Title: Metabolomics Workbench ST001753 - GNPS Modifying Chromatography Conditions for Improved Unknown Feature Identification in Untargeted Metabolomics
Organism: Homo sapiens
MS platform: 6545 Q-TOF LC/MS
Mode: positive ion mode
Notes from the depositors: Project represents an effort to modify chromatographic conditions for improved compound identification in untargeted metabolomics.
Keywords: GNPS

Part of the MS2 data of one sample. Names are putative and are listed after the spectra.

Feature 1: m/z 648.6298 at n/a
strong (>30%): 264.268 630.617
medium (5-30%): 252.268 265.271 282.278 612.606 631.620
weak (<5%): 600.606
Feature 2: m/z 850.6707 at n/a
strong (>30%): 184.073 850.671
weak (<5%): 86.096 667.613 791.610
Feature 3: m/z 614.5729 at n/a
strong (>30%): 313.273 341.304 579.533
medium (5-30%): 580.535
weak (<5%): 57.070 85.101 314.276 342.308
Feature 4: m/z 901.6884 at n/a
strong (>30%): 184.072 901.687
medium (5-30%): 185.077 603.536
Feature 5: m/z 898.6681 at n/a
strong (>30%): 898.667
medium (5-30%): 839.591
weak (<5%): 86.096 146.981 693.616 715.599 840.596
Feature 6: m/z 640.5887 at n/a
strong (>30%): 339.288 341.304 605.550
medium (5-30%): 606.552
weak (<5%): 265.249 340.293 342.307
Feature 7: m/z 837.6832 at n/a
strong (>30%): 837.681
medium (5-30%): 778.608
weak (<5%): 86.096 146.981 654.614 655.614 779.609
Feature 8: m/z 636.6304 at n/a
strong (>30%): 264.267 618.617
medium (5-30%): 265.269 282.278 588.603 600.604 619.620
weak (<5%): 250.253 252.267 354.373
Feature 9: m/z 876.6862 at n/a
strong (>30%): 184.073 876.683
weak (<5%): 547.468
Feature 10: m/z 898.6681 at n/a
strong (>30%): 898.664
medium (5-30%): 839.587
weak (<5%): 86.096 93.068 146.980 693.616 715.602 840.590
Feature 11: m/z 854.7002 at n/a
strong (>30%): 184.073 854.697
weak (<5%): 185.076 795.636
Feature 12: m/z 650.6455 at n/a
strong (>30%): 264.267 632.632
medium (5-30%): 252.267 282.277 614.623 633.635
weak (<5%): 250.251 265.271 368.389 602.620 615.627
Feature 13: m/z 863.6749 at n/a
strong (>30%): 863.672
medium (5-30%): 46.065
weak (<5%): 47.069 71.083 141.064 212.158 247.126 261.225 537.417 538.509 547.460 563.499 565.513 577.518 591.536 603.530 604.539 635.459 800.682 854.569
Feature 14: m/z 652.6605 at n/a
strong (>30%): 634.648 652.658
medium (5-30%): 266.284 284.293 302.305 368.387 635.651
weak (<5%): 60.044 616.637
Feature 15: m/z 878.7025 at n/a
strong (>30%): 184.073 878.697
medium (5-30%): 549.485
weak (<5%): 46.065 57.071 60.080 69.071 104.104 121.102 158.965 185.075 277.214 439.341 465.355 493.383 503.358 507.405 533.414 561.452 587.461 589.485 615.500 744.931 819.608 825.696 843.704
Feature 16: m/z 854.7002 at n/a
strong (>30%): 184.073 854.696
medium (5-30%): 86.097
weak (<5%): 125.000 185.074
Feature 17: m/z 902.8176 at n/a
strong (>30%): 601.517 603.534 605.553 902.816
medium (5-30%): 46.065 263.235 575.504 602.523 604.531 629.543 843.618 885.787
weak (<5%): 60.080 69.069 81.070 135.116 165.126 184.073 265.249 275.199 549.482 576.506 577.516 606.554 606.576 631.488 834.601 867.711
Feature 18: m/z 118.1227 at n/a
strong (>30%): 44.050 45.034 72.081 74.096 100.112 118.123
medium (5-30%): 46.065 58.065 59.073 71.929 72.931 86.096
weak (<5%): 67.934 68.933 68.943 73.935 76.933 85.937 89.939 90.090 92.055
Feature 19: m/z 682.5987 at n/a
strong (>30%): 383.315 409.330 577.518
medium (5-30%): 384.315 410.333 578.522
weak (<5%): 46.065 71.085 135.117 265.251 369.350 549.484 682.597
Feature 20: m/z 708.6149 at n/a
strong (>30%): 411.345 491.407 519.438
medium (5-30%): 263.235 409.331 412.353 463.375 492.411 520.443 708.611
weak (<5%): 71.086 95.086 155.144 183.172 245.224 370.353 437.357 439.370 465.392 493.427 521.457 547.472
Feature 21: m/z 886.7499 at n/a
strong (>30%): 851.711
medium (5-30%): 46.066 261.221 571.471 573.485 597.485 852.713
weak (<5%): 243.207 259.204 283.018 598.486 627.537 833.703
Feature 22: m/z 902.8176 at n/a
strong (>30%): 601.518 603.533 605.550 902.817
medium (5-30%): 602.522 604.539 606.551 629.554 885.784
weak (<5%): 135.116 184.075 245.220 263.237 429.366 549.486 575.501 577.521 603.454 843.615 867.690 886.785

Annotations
1 (648.6298): [M+H]+ of Cer 18:1;O2/24:1, C42H81NO3 (rule-based lipid annotation).
Fragment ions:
  252.268 C17H34N+
  264.268 C18H34N+
  282.278 C18H36NO+
  600.606 C41H78NO+ loss of CH4O2
  612.606 C42H78NO+ loss of 2 H2O
  630.617 C42H80NO2+ loss of H2O
2 (850.6707): ether phosphatidylcholine; PC O-42:5; C50H92NO7P; [M+H]+.
Fragment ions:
  184.073 C5H15NO4P+
  850.671 C50H93NO7P+ (precursor)
3 (614.5729): Lipid: DG 16:0_18:0 (C37H72O5, [M+NH4]+).
Fragment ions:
  313.273 C19H37O3+
  341.304 C21H41O3+
  579.533 C37H71O4+ loss of H2O + NH3
4 (901.6884): No confident match or formula.
5 (898.6681): C52H94NNaO7P+; most likely C52H94NO7P as [M+Na]+. No structure assigned. Class: Glycerophospholipids.
Fragment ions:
  86.096 C5H12N+
  146.981 C2H5NaO4P+
  839.591 C49H85NaO7P+ loss of C3H9N
  898.667 C52H94NNaO7P+ (precursor)
6 (640.5887): Lipid: DG 18:0_18:1 (C39H74O5, [M+NH4]+).
Fragment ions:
  339.288 C21H39O3+
  341.304 C21H41O3+
  605.550 C39H73O4+ loss of H2O + NH3
7 (837.6832): C47H95N2NaO6P+; most likely C47H95N2O6P as [M+Na]+. No structure assigned. Class: Sphingolipids.
Fragment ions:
  86.096 C5H12N+
  146.981 C2H5NaO4P+
  654.614 C42H81NNaO2+
  778.608 C44H86NNaO6P+ loss of C3H9N
  837.681 C47H95N2NaO6P+ (precursor)
8 (636.6304): Cer 18:1;O2/23:0, C41H81NO3, [M+H]+; ceramide by its class-specific fragments. Double-bond positions are not determined.
Fragment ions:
  252.267 C17H34N+
  264.267 C18H34N+
  282.278 C18H36NO+
  600.604 C41H78NO+ loss of 2 H2O
  618.617 C41H80NO2+ loss of H2O
9 (876.6862): [M+H]+ of PC O-44:6, C52H94NO7P (rule-based lipid annotation). Only the total of carbons and double bonds is known.
Fragment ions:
  184.073 C5H15NO4P+
  876.683 C52H95NO7P+ (precursor)
10 (898.6681): C52H94NNaO7P+; most likely C52H94NO7P as [M+Na]+. No structure assigned. Class: Glycerophospholipids.
Fragment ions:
  86.096 C5H12N+
  715.602 C49H79O3+
  839.587 C49H85NaO7P+ loss of C3H9N
  898.664 C52H94NNaO7P+ (precursor)
11 (854.7002): ether phosphatidylcholine; PC O-42:3; C50H96NO7P; [M+H]+. Sum composition; the individual chains are not resolved.
Fragment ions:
  184.073 C5H15NO4P+
  854.697 C50H97NO7P+ (precursor)
12 (650.6455): [M+H]+ of Cer 18:1;O2/24:0, C42H83NO3 (rule-based lipid annotation).
Fragment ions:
  264.267 C18H34N+
  282.277 C18H36NO+
  614.623 C42H80NO+ loss of 2 H2O
  632.632 C42H82NO2+ loss of H2O
13 (863.6749): No annotation.
14 (652.6605): Lipid Cer 42:0;O2 (C42H85NO3, [M+H]+), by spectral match. Compound class: ceramide.
Fragment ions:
  266.284 C18H36N+
  284.293 C18H38NO+
  302.305 C18H40NO2+
  368.387 C24H50NO+
  616.637 C42H82NO+ loss of 2 H2O
  634.648 C42H84NO2+ loss of H2O
  652.658 C42H86NO3+ (precursor)
15 (878.7025): Level 3: PC O-44:5 | C52H96NO7P | [M+H]+.
Fragment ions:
  60.080 C3H10N+
  184.073 C5H15NO4P+
  549.485 C35H65O4+
  878.697 C52H97NO7P+ (precursor)
16 (854.7002): ether phosphatidylcholine; PC O-42:3; C50H96NO7P; [M+H]+. Only the total of carbons and double bonds is known.
Fragment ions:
  86.097 C5H12N+
  184.073 C5H15NO4P+
  854.696 C50H97NO7P+ (precursor)
17 (902.8176): triacylglycerol; TG 54:3; C57H104O6; [M+NH4]+. Only the total of carbons and double bonds is known.
Fragment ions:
  46.065 C2H8N+
  81.070 C6H9+
  135.116 C10H15+
  263.235 C18H31O+
  275.199 C18H27O2+
  575.504 C37H67O4+
  601.517 C39H69O4+
  603.534 C39H71O4+
  885.787 C57H105O6+ loss of NH3
  902.816 C57H108NO6+ (precursor)
18 (118.1227): [M+H]+ of N,N-Diethylethanolamine (C6H15NO); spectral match. C(C)N(CC)CCO No standard was run, so an isomer is possible. Compound class: Organic nitrogen compounds / Organonitrogen compounds.
Fragment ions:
  44.050 C2H6N+ loss of C4H10O
  45.034 C2H5O+ loss of C4H11N
  46.065 C2H8N+ loss of C4H8O
  58.065 C3H8N+ loss of C3H8O
  72.081 C4H10N+ loss of C2H6O
  74.096 C4H12N+ loss of C2H4O
  100.112 C6H14N+ loss of H2O
  118.123 C6H16NO+ (precursor)
19 (682.5987): C41H80NO6+; most likely C41H76O6 as [M+NH4]+. No structure assigned. Class: Glycerolipids.
Fragment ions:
  369.350 C27H45+
  383.315 C23H43O4+
  409.330 C25H45O4+
  577.518 C37H69O4+
  682.597 C41H80NO6+ (precursor)
20 (708.6149): triacylglycerol; TG 40:2; C43H78O6; [M+NH4]+. Sum composition; the individual chains are not resolved.
Fragment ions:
  71.086 C5H11+
  95.086 C7H11+
  409.331 C25H45O4+
  411.345 C25H47O4+
  465.392 C29H53O4+
  491.407 C31H55O4+
  519.438 C33H59O4+
  521.457 C33H61O4+
  547.472 C35H63O4+
  708.611 C43H82NO6+ (precursor)
21 (886.7499): C55H100NO7+; most likely C55H96O7 as [M+NH4]+. No structure assigned. Class: Glycerolipids.
Fragment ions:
  261.221 C18H29O+
  571.471 C37H63O4+
  573.485 C37H65O4+
  597.485 C39H65O4+
  851.711 C55H95O6+ loss of H2O + NH3
22 (902.8176): triacylglycerol; TG 54:3; C57H104O6; [M+NH4]+.
Fragment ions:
  263.237 C18H31O+
  601.518 C39H69O4+
  603.533 C39H71O4+
  604.539 C39H72O4+•
  605.550 C39H73O4+
  902.817 C57H108NO6+ (precursor)
